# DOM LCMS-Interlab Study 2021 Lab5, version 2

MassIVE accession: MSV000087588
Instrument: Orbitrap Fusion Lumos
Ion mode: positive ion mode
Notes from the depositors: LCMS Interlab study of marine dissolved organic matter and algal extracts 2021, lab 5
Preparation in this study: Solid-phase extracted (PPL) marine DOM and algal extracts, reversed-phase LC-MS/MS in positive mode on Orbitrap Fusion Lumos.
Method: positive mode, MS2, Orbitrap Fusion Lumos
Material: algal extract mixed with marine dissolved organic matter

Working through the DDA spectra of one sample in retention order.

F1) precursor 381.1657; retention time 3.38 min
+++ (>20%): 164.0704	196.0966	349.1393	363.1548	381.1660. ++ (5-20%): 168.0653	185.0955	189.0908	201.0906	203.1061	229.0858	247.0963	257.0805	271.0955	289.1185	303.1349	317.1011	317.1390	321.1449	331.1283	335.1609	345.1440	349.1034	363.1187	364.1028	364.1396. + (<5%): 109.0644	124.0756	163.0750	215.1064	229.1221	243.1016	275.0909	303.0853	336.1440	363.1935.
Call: Composition C18H25N2O7+; not identified further.
Peak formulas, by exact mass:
109.0644: C7H9O+
124.0756: C7H10NO+
163.0750: C10H11O2+
164.0704: C9H10NO2+
168.0653: C8H10NO3+
185.0955: C13H13O+
189.0908: C12H13O2+
196.0966: C10H14NO3+
201.0906: C13H13O2+
203.1061: C13H15O2+
215.1064: C14H15O2+
229.0858: C14H13O3+
229.1221: C15H17O2+
243.1016: C15H15O3+
247.0963: C14H15O4+
257.0805: C15H13O4+
271.0955: C16H15O4+
275.0909: C15H15O5+
289.1185: C15H17N2O4+ loss of C3H8O3
303.0853: C16H15O6+ loss of C2H10N2O
317.1011: C17H17O6+ loss of CH8N2O
321.1449: C16H21N2O5+ loss of C2H4O2
331.1283: C17H19N2O5+ loss of CH6O2
336.1440: C17H22NO6+ loss of CH3NO
345.1440: C18H21N2O5+ loss of 2 H2O
349.1393: C17H21N2O6+ loss of CH4O
363.1548: C18H23N2O6+ loss of H2O
364.1396: C18H22NO7+ loss of NH3
381.1660: C18H25N2O7+ precursor

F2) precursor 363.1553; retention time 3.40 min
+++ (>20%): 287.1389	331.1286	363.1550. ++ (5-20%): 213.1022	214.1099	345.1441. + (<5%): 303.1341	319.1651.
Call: Composition C18H23N2O6+; not identified further.
Peak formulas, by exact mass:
213.1022: C13H13N2O+
287.1389: C16H19N2O3+ loss of C2H4O3
303.1341: C16H19N2O4+ loss of C2H4O2
319.1651: C17H23N2O4+ loss of CO2
331.1286: C17H19N2O5+ loss of CH4O
345.1441: C18H21N2O5+ loss of H2O
363.1550: C18H23N2O6+ precursor

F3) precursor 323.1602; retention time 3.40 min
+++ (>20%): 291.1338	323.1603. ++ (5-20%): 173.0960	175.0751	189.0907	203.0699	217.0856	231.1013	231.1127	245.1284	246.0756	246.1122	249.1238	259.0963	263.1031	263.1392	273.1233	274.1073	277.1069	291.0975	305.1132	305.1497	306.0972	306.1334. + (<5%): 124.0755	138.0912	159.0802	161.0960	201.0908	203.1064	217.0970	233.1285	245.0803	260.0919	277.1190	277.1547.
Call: Composition C16H23N2O5+; not identified further.
Peak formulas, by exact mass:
124.0755: C7H10NO+
138.0912: C8H12NO+
159.0802: C11H11O+
161.0960: C11H13O+
173.0960: C12H13O+
175.0751: C11H11O2+
189.0907: C12H13O2+
201.0908: C13H13O2+
203.0699: C12H11O3+
203.1064: C13H15O2+
217.0856: C13H13O3+
217.0970: C12H13N2O2+
231.1013: C14H15O3+ loss of C2H8N2O2
231.1127: C13H15N2O2+ loss of C3H8O3
233.1285: C13H17N2O2+ loss of C3H6O3
245.0803: C14H13O4+ loss of C2H10N2O
245.1284: C14H17N2O2+ loss of C2H6O3
246.0756: C13H12NO4+ loss of C3H11NO
246.1122: C14H16NO3+ loss of C2H7NO2
249.1238: C13H17N2O3+ loss of C3H6O2
259.0963: C15H15O4+ loss of CH8N2O
260.0919: C14H14NO4+ loss of C2H9NO
263.1031: C13H15N2O4+ loss of C3H8O
263.1392: C14H19N2O3+ loss of C2H4O2
273.1233: C15H17N2O3+ loss of CH6O2
274.1073: C15H16NO4+ loss of CH7NO
277.1069: C15H17O5+ loss of CH6N2
277.1547: C15H21N2O3+ loss of CH2O2
291.1338: C15H19N2O4+ loss of CH4O
305.1497: C16H21N2O4+ loss of H2O
306.1334: C16H20NO5+ loss of NH3
323.1603: C16H23N2O5+ precursor

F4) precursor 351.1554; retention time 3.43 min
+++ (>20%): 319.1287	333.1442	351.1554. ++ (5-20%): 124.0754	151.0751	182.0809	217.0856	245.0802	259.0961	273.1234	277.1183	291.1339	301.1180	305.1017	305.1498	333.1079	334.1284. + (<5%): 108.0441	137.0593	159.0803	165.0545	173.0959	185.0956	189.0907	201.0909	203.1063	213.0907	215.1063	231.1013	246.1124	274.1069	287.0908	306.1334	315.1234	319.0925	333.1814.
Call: Composition C17H23N2O6+; not identified further.
Peak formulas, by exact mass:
108.0441: C6H6NO+
124.0754: C7H10NO+
137.0593: C8H9O2+
151.0751: C9H11O2+
159.0803: C11H11O+
165.0545: C9H9O3+
173.0959: C12H13O+
182.0809: C9H12NO3+
185.0956: C13H13O+
189.0907: C12H13O2+
201.0909: C13H13O2+
203.1063: C13H15O2+
213.0907: C14H13O2+
215.1063: C14H15O2+
217.0856: C13H13O3+
231.1013: C14H15O3+
245.0802: C14H13O4+
246.1124: C14H16NO3+
259.0961: C15H15O4+ loss of C2H8N2O2
273.1234: C15H17N2O3+ loss of C2H6O3
274.1069: C15H16NO4+ loss of C2H7NO2
277.1183: C14H17N2O4+ loss of C3H6O2
287.0908: C16H15O5+ loss of CH8N2O
291.1339: C15H19N2O4+ loss of C2H4O2
301.1180: C16H17N2O4+ loss of CH6O2
305.1017: C16H17O6+ loss of CH6N2
305.1498: C16H21N2O4+ loss of CH2O2
306.1334: C16H20NO5+ loss of CH3NO
319.1287: C16H19N2O5+ loss of CH4O
333.1442: C17H21N2O5+ loss of H2O
334.1284: C17H20NO6+ loss of NH3
351.1554: C17H23N2O6+ precursor

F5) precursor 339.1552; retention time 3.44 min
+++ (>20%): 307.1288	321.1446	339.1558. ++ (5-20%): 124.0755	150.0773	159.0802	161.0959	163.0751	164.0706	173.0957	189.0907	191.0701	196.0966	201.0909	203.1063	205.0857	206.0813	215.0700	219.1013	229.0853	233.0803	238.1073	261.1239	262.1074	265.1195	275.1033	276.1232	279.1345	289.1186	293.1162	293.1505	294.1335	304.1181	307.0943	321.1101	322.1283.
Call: Composition C16H23N2O6+; not identified further.
Possible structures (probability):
Pyriferine b, C=C1CCC(OC)C(=O)C1=C(O)C1(C)NC(=O)CCC(N)C(=O)O1 as [M+H]+: 0.34
Pyriferine A, COC1CCC(C)(O)C(=C(O)C2(C)NC(=O)CCC(N)C(=O)O2)C1=O as [M+H-H2O]+: 0.05
something else: 0.61
Peak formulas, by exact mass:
124.0755: C7H10NO+
159.0802: C11H11O+
161.0959: C11H13O+
163.0751: C10H11O2+
164.0706: C9H10NO2+
173.0957: C12H13O+
189.0907: C12H13O2+
191.0701: C11H11O3+
196.0966: C10H14NO3+
201.0909: C13H13O2+
203.1063: C13H15O2+
205.0857: C12H13O3+
206.0813: C11H12NO3+
215.0700: C13H11O3+
219.1013: C13H15O3+
229.0853: C14H13O3+
233.0803: C13H13O4+
238.1073: C12H16NO4+
261.1239: C14H17N2O3+ loss of C2H6O3
262.1074: C14H16NO4+ loss of C2H7NO2
276.1232: C15H18NO4+ loss of CH5NO2
279.1345: C14H19N2O4+ loss of C2H4O2
289.1186: C15H17N2O4+ loss of CH6O2
294.1335: C15H20NO5+ loss of CH3NO
304.1181: C16H18NO5+ loss of H2O + NH3
307.1288: C15H19N2O5+ loss of CH4O
321.1446: C16H21N2O5+ loss of H2O
322.1283: C16H20NO6+ loss of NH3
339.1558: C16H23N2O6+ precursor
